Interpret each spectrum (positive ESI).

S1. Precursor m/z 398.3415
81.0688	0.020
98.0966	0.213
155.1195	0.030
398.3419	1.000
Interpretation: Composition C27H44NO+; not identified further. Estimated probability 0.97. Retention time: 472 s.
Peaks:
398.3419 = precursor
98.0966 = C6H12N+
Chance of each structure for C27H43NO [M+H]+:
CC1=C2CC3C(CCC4CCCCC43C)C2CCC2(C1)CC1NCC(C)CC1O2 (21%)
Veralinine, CC1CCC(C(C)C2(C)CCC3C2=CCC2C3CC=C3CC(O)CCC32C)NC1 (5%)
none of these (74%)

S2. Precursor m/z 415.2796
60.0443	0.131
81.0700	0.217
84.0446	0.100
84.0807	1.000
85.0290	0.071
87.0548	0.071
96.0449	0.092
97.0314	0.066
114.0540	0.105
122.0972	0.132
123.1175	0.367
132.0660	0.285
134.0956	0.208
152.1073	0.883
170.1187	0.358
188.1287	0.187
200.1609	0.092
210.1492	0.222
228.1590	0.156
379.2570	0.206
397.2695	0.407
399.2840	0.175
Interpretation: Likely formula C21H38N2O6 ([M+H]+, ion C21H39N2O6+). Estimated probability 0.99. Retention time: 472 s.
Peaks:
397.2695 = C21H37N2O5+
228.1590 = C12H22NO3+
210.1492 = C12H20NO2+
188.1287 = C9H18NO3+
152.1073 = C9H14NO+
134.0956 = C9H12N+
132.0660 = C5H10NO3+
123.1175 = C9H15+
122.0972 = C8H12N+
114.0540 = C5H8NO2+
96.0449 = C5H6NO+
87.0548 = C3H7N2O+
85.0290 = C4H5O2+
84.0807 = C5H10N+
84.0446 = C4H6NO+
81.0700 = C6H9+
60.0443 = C2H6NO+
Chance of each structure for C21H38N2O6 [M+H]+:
C=C(C)CC(NC(=O)C(CO)NC(=O)CCCCCC(C)C)C(O)C1(CO)CO1 (in silico) (18%)
none of these (82%)

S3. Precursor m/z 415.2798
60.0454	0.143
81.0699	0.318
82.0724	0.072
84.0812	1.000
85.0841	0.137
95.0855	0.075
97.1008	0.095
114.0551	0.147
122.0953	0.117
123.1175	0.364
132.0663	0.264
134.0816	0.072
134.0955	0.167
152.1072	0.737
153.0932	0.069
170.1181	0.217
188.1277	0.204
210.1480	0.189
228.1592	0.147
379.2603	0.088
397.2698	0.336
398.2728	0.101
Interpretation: Likely formula C21H38N2O6 ([M+H]+, ion C21H39N2O6+). Estimated probability 0.98. Retention time: 474 s.
Peaks:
397.2698 = C21H37N2O5+
379.2603 = C21H35N2O4+
228.1592 = C12H22NO3+
210.1480 = C12H20NO2+
188.1277 = C9H18NO3+
170.1181 = C9H16NO2+
152.1072 = C9H14NO+
134.0955 = C9H12N+
134.0816 = C5H12NO3+
132.0663 = C5H10NO3+
123.1175 = C9H15+
114.0551 = C5H8NO2+
97.1008 = C7H13+
95.0855 = C7H11+
84.0812 = C5H10N+
81.0699 = C6H9+
Chance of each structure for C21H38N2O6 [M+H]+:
C=C(C)CC(NC(=O)C(CO)NC(=O)CCCCCC(C)C)C(O)C1(CO)CO1 (in silico) (18%)
none of these (82%)

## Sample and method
Species: Streptomyces sp. BRA-346
Mass spectrometer: ESI-qQTOF Impact II
Preparation in this study: Cultures 7 days at 28 C, ethyl acetate extraction; 2 ul injected on BEH C18 column, water/acetonitrile gradient with formic acid; Bruker Impact II QqTOF, positive mode, data-dependent MS/MS.
This injection: extract: ethyl acetate crude extract; medium: A1; method: positive mode UPLC-MS/MS
Data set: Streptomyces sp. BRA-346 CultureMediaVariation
Keywords: Marine Bacteria, Epoxyketone peptides, Proteasome inhibitors, Lipopeptides, Metabolomics, NP3_MS_Workflow
